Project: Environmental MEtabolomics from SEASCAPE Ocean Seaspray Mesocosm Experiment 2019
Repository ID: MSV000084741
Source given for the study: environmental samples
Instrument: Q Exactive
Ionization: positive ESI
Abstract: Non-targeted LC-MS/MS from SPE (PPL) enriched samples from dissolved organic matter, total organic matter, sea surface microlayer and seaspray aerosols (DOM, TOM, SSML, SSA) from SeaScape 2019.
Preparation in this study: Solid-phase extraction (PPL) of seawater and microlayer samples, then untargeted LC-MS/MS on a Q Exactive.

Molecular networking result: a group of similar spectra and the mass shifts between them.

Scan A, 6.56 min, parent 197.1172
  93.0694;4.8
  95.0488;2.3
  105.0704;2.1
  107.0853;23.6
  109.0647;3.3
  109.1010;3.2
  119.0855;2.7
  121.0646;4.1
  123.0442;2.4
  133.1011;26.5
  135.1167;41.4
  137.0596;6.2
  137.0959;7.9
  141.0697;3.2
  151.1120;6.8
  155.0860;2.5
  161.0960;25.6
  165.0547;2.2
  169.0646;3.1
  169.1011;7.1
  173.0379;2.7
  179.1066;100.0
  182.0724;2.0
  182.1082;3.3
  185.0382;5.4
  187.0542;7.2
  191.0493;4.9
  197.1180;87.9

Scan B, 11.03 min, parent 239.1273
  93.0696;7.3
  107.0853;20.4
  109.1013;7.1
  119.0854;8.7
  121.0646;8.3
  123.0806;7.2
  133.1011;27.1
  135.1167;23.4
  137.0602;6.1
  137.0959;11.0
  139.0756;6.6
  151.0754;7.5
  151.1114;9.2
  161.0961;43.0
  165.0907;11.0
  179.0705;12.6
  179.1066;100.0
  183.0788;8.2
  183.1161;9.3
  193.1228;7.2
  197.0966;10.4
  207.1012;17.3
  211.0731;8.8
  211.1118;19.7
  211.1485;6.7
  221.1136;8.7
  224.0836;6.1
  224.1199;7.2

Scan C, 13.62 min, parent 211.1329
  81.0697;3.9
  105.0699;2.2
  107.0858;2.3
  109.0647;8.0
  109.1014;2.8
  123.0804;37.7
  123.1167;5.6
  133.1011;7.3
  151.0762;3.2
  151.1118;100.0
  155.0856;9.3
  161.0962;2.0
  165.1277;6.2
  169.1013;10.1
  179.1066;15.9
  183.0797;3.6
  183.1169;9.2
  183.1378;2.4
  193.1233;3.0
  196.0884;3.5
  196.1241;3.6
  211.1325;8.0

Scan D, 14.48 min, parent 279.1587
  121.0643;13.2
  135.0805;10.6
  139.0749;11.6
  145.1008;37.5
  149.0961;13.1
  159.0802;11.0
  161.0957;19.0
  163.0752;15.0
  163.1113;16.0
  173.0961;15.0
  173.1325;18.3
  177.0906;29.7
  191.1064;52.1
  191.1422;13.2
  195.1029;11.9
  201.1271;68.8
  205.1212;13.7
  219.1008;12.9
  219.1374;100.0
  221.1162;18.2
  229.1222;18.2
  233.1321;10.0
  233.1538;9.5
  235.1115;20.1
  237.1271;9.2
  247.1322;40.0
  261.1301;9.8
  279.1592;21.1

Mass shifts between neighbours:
B = A +C2H2O (42.0101)
D = B +C3H4 (40.0314)
B = C +CO (27.9944)

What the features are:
A: Neutral losses: H2O (water) to 179.1066, H4O2 (two waters) to 161.0960. [M+H]+, C11H16O3, C1=C2C(C)(C)CC(O)CC2(C)OC1=O, Loliolide [level 2] Stereochemistry is not determined.
B: C13H19O4+; most likely C13H18O4 as [M+H]+. No structure assigned.
D: Assigned ions: 219.1374 C14H19O2+, 201.1271 C14H17O+, 191.1064 C12H15O2+. Composition C16H23O4+; not identified further.
C: Composition C12H19O3+; not identified further.
